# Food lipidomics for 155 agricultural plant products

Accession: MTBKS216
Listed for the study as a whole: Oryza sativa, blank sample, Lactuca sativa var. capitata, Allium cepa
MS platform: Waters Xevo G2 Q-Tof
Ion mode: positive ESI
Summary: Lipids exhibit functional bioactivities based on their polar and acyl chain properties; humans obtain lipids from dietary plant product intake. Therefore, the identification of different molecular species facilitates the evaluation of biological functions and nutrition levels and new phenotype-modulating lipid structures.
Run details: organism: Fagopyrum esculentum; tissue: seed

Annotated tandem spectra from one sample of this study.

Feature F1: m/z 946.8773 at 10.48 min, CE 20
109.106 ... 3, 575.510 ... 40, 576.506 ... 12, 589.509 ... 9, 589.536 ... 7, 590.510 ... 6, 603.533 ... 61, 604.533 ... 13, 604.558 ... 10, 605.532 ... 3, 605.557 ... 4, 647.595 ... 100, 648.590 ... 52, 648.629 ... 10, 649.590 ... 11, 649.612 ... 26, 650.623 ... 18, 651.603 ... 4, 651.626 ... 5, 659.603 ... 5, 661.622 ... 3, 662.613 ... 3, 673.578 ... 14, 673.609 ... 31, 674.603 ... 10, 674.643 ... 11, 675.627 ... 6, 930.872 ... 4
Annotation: Ion formula C60H116NO6+; adduct and structure open. (p = 0.99).
Peaks:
  675.627 C44H83O4+
  674.643 C44H84NO3+
  674.603 C43H80NO4+
  673.609 C44H81O4+
  659.603 C43H79O4+
  649.612 C42H81O4+
  648.629 C42H82NO3+
  648.590 C41H78NO4+
  647.595 C42H79O4+
  603.533 C39H71O4+
  590.510 C37H68NO4+
  589.536 C35H73O6+

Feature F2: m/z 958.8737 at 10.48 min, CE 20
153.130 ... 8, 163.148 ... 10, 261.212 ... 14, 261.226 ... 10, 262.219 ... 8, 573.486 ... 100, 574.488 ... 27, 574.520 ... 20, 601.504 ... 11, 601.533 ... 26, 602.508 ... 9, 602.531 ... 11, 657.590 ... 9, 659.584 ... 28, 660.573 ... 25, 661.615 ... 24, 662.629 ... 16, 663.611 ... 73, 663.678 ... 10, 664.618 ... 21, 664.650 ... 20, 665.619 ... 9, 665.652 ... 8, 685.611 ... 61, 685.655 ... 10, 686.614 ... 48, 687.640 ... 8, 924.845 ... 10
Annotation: Ion formula C61H116NO6+; adduct and structure open. (p = 0.96).
Peaks:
  924.845 C60H110NO5+ (CH6O lost)
  686.614 C44H80NO4+
  685.655 C46H85O3+
  685.611 C45H81O4+
  664.618 C42H82NO4+
  663.678 C48H87+
  661.615 C43H81O4+
  602.531 C35H72NO6+
  574.520 C37H68NO3+
  573.486 C37H65O4+
  262.219 C17H28NO+
  163.148 C12H19+

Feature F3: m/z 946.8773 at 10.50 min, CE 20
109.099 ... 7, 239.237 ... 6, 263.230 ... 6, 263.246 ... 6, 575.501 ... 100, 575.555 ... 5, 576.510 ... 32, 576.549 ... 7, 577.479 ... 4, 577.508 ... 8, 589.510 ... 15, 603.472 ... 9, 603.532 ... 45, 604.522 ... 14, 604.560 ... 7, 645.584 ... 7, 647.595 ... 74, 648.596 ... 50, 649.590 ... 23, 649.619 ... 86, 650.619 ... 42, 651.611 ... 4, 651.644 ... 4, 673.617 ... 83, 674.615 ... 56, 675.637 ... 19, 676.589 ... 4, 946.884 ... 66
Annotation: Ion formula C60H116NO6+; adduct and structure open. Class: Glycerolipids. (p = 1.00).
Peaks:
  946.884 precursor
  674.615 C43H80NO4+
  673.617 C44H81O4+
  649.619 C42H81O4+
  648.596 C41H78NO4+
  647.595 C42H79O4+
  645.584 C42H77O4+
  603.532 C39H71O4+
  575.501 C37H67O4+
  239.237 C16H31O+

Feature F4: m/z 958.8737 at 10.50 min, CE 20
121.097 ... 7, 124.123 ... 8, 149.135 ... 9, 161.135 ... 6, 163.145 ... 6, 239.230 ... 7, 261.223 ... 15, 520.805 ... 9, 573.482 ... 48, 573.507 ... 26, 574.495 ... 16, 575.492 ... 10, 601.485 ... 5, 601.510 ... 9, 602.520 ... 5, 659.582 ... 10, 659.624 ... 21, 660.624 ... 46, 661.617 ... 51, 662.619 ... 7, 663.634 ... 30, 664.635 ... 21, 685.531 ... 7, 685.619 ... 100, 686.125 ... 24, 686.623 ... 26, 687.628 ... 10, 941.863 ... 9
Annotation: Ion formula C61H116NO6+; adduct and structure open. (p = 0.95).
Peaks:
  685.619 C45H81O4+
  663.634 C43H83O4+
  661.617 C43H81O4+
  660.624 C43H82NO3+
  659.624 C40H83O6+
  573.507 C34H69O6+
  573.482 C37H65O4+
  261.223 C18H29O+

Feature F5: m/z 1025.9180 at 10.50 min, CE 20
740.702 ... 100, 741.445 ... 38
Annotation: Ion formula C65H121N2O6+; adduct and structure open. Another ion of the same compound would help confirm this. (p = 0.98)

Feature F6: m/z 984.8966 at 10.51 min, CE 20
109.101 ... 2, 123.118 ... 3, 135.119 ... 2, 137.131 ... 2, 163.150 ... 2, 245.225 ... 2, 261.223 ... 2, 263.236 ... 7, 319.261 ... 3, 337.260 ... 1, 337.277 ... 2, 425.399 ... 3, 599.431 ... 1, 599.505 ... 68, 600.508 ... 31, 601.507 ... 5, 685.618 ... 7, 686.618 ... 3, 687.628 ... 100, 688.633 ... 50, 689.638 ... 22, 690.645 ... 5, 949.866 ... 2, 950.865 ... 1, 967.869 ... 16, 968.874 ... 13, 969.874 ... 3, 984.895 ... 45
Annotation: Level 3: TG 60:4 | C63H114O6 | [M+NH4]+.
Peaks:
  984.895 precursor
  967.869 C63H115O6+ (NH3 lost)
  690.645 C44H84NO4+
  687.628 C45H83O4+
  685.618 C45H81O4+
  599.505 C39H67O4+
  263.236 C18H31O+

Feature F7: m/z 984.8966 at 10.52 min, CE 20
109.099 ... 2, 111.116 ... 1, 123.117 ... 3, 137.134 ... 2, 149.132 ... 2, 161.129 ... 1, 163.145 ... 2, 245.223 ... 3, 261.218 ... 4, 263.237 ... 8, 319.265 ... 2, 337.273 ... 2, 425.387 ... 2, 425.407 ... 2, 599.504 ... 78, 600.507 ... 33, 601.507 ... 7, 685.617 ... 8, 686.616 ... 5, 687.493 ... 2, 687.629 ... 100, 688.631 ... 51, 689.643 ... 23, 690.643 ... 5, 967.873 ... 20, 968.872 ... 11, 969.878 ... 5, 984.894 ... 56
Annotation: Ion formula C63H118NO6+; adduct and structure open. Class: Glycerolipids. (p = 1.00).
Peaks:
  984.894 precursor
  968.872 C62H114NO6+ (CH4 lost)
  967.873 C63H115O6+ (NH3 lost)
  690.643 C44H84NO4+
  689.643 C45H85O4+
  688.631 C44H82NO4+
  687.629 C45H83O4+
  685.617 C45H81O4+
  599.504 C39H67O4+
  263.237 C18H31O+

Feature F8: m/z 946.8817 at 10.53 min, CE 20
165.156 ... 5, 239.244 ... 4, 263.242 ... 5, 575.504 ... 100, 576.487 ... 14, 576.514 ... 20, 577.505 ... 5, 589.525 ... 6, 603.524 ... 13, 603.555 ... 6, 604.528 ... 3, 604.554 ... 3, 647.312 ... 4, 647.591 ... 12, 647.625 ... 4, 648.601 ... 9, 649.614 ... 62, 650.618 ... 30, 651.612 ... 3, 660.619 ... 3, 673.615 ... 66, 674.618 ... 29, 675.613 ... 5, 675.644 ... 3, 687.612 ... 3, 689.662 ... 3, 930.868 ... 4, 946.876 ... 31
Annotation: Ion formula C60H116NO6+; adduct and structure open. Class: Glycerolipids. (p = 0.99).
Peaks:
  946.876 precursor
  673.615 C44H81O4+
  649.614 C42H81O4+
  647.591 C42H79O4+
  603.555 C36H75O6+
  589.525 C38H69O4+
  576.514 C33H70NO6+
  575.504 C37H67O4+

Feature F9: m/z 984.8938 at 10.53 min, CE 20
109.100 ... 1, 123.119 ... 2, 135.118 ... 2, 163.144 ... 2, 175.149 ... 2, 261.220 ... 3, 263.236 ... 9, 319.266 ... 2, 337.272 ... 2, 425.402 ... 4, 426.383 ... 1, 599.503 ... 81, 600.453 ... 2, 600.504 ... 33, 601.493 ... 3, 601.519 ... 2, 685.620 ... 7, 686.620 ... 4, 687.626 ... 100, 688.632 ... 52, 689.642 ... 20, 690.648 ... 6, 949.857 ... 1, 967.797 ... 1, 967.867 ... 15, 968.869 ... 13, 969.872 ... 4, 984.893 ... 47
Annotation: Ion formula C63H118NO6+; adduct and structure open. (p = 1.00).
Peaks:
  984.893 precursor
  968.869 C62H114NO6+ (CH4 lost)
  967.867 C63H115O6+ (NH3 lost)
  689.642 C45H85O4+
  687.626 C45H83O4+
  599.503 C39H67O4+
  263.236 C18H31O+

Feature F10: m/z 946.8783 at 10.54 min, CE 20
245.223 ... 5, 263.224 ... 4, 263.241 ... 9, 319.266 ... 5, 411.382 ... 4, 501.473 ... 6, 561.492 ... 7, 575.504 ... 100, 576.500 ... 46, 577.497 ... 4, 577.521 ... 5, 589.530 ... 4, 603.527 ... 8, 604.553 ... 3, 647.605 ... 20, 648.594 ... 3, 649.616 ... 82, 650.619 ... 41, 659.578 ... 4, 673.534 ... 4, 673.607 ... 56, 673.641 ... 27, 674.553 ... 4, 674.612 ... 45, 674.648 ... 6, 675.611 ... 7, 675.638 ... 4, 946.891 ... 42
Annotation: Ion formula C60H116NO6+; adduct and structure open. (p = 0.99).
Peaks:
  946.891 precursor
  674.612 C43H80NO4+
  673.607 C44H81O4+
  649.616 C42H81O4+
  577.521 C37H69O4+
  576.500 C36H66NO4+
  575.504 C37H67O4+
  561.492 C36H65O4+
  411.382 C26H51O3+
  319.266 C21H35O2+
  263.224 C14H31O4+

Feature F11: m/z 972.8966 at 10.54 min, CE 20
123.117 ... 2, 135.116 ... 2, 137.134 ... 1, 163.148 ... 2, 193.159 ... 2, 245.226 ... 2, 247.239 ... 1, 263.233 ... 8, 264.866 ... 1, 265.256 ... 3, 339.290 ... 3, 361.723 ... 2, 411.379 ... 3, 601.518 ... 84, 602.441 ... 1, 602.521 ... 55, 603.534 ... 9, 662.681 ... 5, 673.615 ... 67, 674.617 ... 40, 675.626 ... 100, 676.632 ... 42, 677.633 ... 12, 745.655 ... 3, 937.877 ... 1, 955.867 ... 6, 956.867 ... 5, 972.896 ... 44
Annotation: Level 3: TG 59:3 | C62H114O6 | [M+NH4]+.
Peaks:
  972.896 precursor
  956.867 C61H114NO6+ (CH4 lost)
  955.867 C62H115O6+ (NH3 lost)
  675.626 C44H83O4+
  673.615 C44H81O4+
  662.681 C44H88NO2+
  603.534 C39H71O4+
  601.518 C39H69O4+

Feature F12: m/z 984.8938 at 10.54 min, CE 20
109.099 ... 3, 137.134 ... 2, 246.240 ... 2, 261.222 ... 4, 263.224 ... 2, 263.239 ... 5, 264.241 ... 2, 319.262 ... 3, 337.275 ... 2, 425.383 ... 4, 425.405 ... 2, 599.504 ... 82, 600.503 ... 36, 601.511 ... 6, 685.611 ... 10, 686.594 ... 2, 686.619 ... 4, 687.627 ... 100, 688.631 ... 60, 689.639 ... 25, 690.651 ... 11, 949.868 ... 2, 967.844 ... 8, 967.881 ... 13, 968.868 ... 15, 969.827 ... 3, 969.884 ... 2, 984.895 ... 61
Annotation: Ion formula C63H118NO6+; adduct and structure open. (p = 1.00).
Peaks:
  984.895 precursor
  968.868 C62H114NO6+ (CH4 lost)
  689.639 C45H85O4+
  688.631 C44H82NO4+
  687.627 C45H83O4+
  685.611 C45H81O4+
  600.503 C38H66NO4+
  599.504 C39H67O4+
  263.239 C18H31O+
  261.222 C18H29O+
